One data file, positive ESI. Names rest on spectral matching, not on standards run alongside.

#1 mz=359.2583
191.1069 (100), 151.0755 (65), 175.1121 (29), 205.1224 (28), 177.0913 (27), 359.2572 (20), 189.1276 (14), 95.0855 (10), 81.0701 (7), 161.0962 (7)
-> Composition C23H35O3+; not identified further. Confidence 1.00. Eluted at 409 s.
Fragment ions: 81.0701: C6H9+; 95.0855: C7H11+; 151.0755: C9H11O2+; 161.0962: C11H13O+; 175.1121: C12H15O+; 177.0913: C11H13O2+; 189.1276: C13H17O+; 191.1069: C12H15O2+; 205.1224: C13H17O2+; 359.2572: precursor

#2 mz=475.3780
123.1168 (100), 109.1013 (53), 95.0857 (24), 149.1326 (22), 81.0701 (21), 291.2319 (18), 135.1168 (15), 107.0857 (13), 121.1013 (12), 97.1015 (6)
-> Composition C30H51O4+; not identified further. Confidence 0.98. Eluted at 478 s.
Fragment ions: 81.0701: C6H9+; 95.0857: C7H11+; 97.1015: C7H13+; 107.0857: C8H11+; 109.1013: C8H13+; 121.1013: C9H13+; 123.1168: C9H15+; 135.1168: C10H15+; 149.1326: C11H17+; 291.2319: C19H31O2+

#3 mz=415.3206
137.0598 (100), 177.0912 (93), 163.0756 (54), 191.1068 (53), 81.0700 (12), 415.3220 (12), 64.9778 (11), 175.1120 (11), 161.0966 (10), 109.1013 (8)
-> Composition C27H43O3+; not identified further. Confidence 0.99. Eluted at 478 s.
Fragment ions: 81.0700: C6H9+; 109.1013: C8H13+; 137.0598: C8H9O2+; 161.0966: C11H13O+; 163.0756: C10H11O2+; 175.1120: C12H15O+; 177.0912: C11H13O2+; 191.1068: C12H15O2+; 415.3220: precursor

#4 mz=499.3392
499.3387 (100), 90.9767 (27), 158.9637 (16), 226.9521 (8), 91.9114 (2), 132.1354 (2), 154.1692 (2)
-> Unassigned. Eluted at 473 s.

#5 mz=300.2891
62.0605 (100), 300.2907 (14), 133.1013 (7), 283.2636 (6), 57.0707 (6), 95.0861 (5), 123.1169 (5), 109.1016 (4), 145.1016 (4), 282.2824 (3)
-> [M+H]+ of Palmitoylethanolamide (C18H37NO2); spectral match. C(O)CNC(=O)CCCCCCCCCCCCCCC In shorthand, NAE 16:0. Chain isomers are possible. Eluted at 435 s.
Fragment ions: 57.0707: C4H9+; 62.0605: C2H8NO+; 95.0861: C7H11+; 109.1016: C8H13+; 123.1169: C9H15+; 283.2636: C18H35O2+; 300.2907: precursor

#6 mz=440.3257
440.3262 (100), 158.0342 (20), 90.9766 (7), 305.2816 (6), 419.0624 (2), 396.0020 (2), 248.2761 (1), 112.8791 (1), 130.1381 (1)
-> Unknown. Eluted at 492 s.

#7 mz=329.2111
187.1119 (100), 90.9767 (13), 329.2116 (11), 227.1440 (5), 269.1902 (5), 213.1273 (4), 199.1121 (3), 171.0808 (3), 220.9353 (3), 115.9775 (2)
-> Composition C21H29O3+; not identified further. Confidence 1.00. Eluted at 422 s.
Fragment ions: 187.1119: C13H15O+; 213.1273: C15H17O+; 227.1440: C16H19O+; 269.1902: C19H25O+; 329.2116: precursor

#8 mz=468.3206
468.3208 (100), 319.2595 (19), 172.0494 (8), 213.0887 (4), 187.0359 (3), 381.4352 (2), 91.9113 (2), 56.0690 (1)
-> Not annotated. Eluted at 494 s.

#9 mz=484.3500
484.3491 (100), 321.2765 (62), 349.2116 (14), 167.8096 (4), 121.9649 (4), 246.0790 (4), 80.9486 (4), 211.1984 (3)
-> Unknown. Eluted at 470 s.

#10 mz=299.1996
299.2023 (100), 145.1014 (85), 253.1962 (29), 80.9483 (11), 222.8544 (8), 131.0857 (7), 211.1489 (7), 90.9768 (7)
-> Composition C20H27O2+; not identified further. Confidence 1.00. Eluted at 477 s.
Fragment ions: 131.0857: C10H11+; 145.1014: C11H13+; 211.1489: C16H19+; 253.1962: C19H25+; 299.2023: precursor
Structure candidates for C20H28O3 [M+H-H2O]+, most likely first: CC(C)(O)c1ccc2c(c1)CCC1C(C)(C(=O)O)CCCC21C, p=0.30; CC(C)c1ccc2c(c1)C(O)CC1C(C)(C(=O)O)CCCC21C, p=0.11; not listed, p=0.59

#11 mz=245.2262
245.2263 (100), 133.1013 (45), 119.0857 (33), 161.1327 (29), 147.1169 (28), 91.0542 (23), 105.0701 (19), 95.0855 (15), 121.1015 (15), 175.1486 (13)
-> Composition C18H29+; not identified further. Confidence 1.00. Eluted at 431 s.
Fragment ions: 91.0542: C7H7+; 95.0855: C7H11+; 105.0701: C8H9+; 119.0857: C9H11+; 121.1015: C9H13+; 133.1013: C10H13+; 147.1169: C11H15+; 161.1327: C12H17+; 175.1486: C13H19+; 245.2263: precursor

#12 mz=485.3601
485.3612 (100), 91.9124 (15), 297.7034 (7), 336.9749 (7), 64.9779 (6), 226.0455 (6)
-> Unknown. Eluted at 500 s.

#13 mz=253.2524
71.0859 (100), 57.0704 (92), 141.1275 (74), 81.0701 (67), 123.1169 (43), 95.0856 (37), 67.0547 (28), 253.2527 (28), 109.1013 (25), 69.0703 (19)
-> Composition C17H33O+; not identified further. Confidence 1.00. Eluted at 430 s.
Fragment ions: 57.0704: C4H9+; 67.0547: C5H7+; 69.0703: C5H9+; 71.0859: C5H11+; 81.0701: C6H9+; 95.0856: C7H11+; 109.1013: C8H13+; 123.1169: C9H15+; 141.1275: C9H17O+; 253.2527: precursor

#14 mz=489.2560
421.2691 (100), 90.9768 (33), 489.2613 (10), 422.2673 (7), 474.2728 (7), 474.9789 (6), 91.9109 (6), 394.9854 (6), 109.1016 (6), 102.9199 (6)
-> Unknown. Eluted at 406 s.

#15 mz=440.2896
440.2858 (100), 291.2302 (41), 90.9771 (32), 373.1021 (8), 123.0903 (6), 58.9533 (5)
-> No confident match or formula. Eluted at 503 s.

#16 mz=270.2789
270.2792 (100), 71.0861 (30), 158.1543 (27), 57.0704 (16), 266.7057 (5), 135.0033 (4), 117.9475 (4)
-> Likely formula C17H35NO ([M+H]+, ion C17H36NO+). Confidence 0.97. Eluted at 470 s.
Fragment ions: 57.0704: C4H9+; 71.0861: C5H11+; 158.1543: C9H20NO+; 270.2792: precursor
Structure candidates for C17H35NO [M+H]+, most likely first: N,N-bis(2-ethylhexyl)formamide, CCCCC(CC)CN(C=O)CC(CC)CCCC, p=0.28; N,N-dioctylformamide, CCCCCCCCN(C=O)CCCCCCCC, p=0.06; N-octylnonanamide, CCCCCCCCNC(=O)CCCCCCCC, p=0.04; not listed, p=0.62

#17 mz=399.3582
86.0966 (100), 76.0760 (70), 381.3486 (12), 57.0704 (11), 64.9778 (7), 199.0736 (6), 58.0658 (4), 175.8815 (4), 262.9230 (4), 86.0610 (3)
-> Likely formula C23H46N2O3 ([M+H]+, ion C23H47N2O3+). Confidence 0.94. Eluted at 429 s.
Fragment ions: 57.0704: C4H9+; 58.0658: C3H8N+; 76.0760: C3H10NO+; 86.0966: C5H12N+; 381.3486: C23H45N2O2+

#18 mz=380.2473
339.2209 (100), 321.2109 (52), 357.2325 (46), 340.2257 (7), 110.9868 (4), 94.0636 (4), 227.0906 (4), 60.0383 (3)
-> Unassigned. Eluted at 419 s.

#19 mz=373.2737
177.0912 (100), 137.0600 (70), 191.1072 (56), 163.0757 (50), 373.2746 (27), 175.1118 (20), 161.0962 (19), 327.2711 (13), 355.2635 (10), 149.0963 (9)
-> Composition C24H37O3+; not identified further. Confidence 0.99. Eluted at 425 s.
Fragment ions: 137.0600: C8H9O2+; 149.0963: C10H13O+; 161.0962: C11H13O+; 163.0757: C10H11O2+; 175.1118: C12H15O+; 177.0912: C11H13O2+; 191.1072: C12H15O2+; 355.2635: C24H35O2+; 373.2746: precursor

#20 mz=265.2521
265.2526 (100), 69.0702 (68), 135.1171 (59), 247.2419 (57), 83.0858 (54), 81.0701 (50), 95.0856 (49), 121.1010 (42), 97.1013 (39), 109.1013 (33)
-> Composition C18H33O+; not identified further. Confidence 1.00. Eluted at 479 s.
Fragment ions: 69.0702: C5H9+; 81.0701: C6H9+; 83.0858: C6H11+; 95.0856: C7H11+; 97.1013: C7H13+; 109.1013: C8H13+; 121.1010: C9H13+; 135.1171: C10H15+; 247.2419: C18H31+; 265.2526: precursor

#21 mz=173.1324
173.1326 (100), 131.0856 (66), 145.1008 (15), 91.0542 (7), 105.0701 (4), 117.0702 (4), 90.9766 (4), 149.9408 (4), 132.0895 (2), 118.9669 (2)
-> Composition C13H17+; not identified further. Confidence 0.99. Eluted at 491 s.
Fragment ions: 91.0542: C7H7+; 105.0701: C8H9+; 117.0702: C9H9+; 131.0856: C10H11+; 145.1008: C11H13+; 173.1326: precursor

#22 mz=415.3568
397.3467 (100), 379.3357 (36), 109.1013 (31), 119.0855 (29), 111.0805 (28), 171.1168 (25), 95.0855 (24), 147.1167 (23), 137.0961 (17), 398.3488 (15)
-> Likely formula C28H46O2 ([M+H]+, ion C28H47O2+). Confidence 0.88. Eluted at 443 s.
Fragment ions: 95.0855: C7H11+; 109.1013: C8H13+; 111.0805: C7H11O+; 119.0855: C9H11+; 137.0961: C9H13O+; 147.1167: C11H15+; 171.1168: C13H15+; 379.3357: C28H43+; 397.3467: C28H45O+

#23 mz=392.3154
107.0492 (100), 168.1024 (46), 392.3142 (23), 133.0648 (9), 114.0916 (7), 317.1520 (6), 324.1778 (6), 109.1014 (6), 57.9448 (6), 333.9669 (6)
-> Likely formula C24H41NO3 ([M+H]+, ion C24H42NO3+). Confidence 0.95. Eluted at 417 s.
Fragment ions: 107.0492: C7H7O+; 109.1014: C8H13+; 114.0916: C6H12NO+; 133.0648: C9H9O+; 168.1024: C9H14NO2+; 392.3142: precursor
Structure candidates for C24H41NO3 [M+H]+, most likely first: CCCCCCCCCCCCCCC(=O)NC(CO)Cc1ccc(O)cc1 (in silico), p=0.16; not listed, p=0.84

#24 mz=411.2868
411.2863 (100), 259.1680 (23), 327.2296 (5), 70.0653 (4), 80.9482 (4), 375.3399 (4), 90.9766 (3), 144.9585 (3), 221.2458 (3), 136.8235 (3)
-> No annotation. Eluted at 444 s.

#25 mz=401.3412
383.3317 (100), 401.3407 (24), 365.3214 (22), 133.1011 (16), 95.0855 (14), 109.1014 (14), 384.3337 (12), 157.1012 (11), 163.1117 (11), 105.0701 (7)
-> Composition C27H45O2+; not identified further. Confidence 1.00. Eluted at 505 s.
Fragment ions: 95.0855: C7H11+; 105.0701: C8H9+; 109.1014: C8H13+; 133.1011: C10H13+; 157.1012: C12H13+; 163.1117: C11H15O+; 365.3214: C27H41+; 383.3317: C27H43O+; 401.3407: precursor

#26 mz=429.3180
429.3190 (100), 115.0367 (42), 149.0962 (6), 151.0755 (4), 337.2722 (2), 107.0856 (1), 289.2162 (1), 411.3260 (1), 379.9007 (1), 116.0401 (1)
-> Likely formula C22H46O6 ([M+Na]+, ion C22H46NaO6+). Confidence 0.94. Eluted at 410 s.
Fragment ions: 115.0367: C3H8NaO3+; 149.0962: C10H13O+; 151.0755: C9H11O2+; 429.3190: precursor

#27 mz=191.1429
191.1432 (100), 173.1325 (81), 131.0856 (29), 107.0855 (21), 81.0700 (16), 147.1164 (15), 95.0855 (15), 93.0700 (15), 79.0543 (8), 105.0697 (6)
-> Composition C13H19O+; not identified further. Confidence 1.00. Eluted at 492 s.
Fragment ions: 79.0543: C6H7+; 81.0700: C6H9+; 93.0700: C7H9+; 95.0855: C7H11+; 105.0697: C8H9+; 107.0855: C8H11+; 131.0856: C10H11+; 147.1164: C11H15+; 173.1325: C13H17+; 191.1432: precursor

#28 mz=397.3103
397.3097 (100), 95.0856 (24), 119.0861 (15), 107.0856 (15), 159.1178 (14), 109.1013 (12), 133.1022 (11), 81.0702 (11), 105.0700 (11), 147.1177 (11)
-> Composition C27H41O2+; not identified further. Confidence 0.94. Eluted at 412 s.
Fragment ions: 81.0702: C6H9+; 95.0856: C7H11+; 105.0700: C8H9+; 107.0856: C8H11+; 109.1013: C8H13+; 119.0861: C9H11+; 133.1022: C10H13+; 147.1177: C11H15+; 159.1178: C12H15+; 397.3097: precursor
Structure candidates, most likely first: Calcitetrol, C=C1C(=CC=C2CCCC3(C)C2CCC3C(C)CCC(O)C(C)(C)O)CC(O)CC1O as [M+H-2H2O]+, p=0.09; C=C1C(=CC=C2CCCC3(C)C2CCC3C(C)CC#CC(C)(C)O)CCCC1O as [M+H]+, p=0.04; CC(=O)C12C3CCCCC3C1CC1C3CCC4CC(=O)CCC4(C)C3CCC12C as [M+H]+, p=0.04; not listed, p=0.83

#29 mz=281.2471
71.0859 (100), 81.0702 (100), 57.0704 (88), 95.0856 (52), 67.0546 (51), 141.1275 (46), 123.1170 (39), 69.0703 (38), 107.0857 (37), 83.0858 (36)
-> Composition C18H33O2+; not identified further. Confidence 1.00. Eluted at 430 s.
Fragment ions: 57.0704: C4H9+; 67.0546: C5H7+; 69.0703: C5H9+; 71.0859: C5H11+; 81.0702: C6H9+; 83.0858: C6H11+; 95.0856: C7H11+; 107.0857: C8H11+; 123.1170: C9H15+; 141.1275: C9H17O+

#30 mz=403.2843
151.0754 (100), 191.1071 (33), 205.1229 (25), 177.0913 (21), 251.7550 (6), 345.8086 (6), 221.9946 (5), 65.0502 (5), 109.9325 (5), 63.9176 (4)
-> Composition C25H39O4+; not identified further. Confidence 1.00. Eluted at 428 s.
Fragment ions: 151.0754: C9H11O2+; 177.0913: C11H13O2+; 191.1071: C12H15O2+; 205.1229: C13H17O2+

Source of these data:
Species: Rattus norvegicus
MS platform: Q Exactive
Preparation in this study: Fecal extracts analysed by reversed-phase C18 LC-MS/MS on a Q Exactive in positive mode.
Material: feces
Setting: chronic disruption of rhythms
Treatment: control diet
Dataset: ONR Primary - Rat - fecal
MassIVE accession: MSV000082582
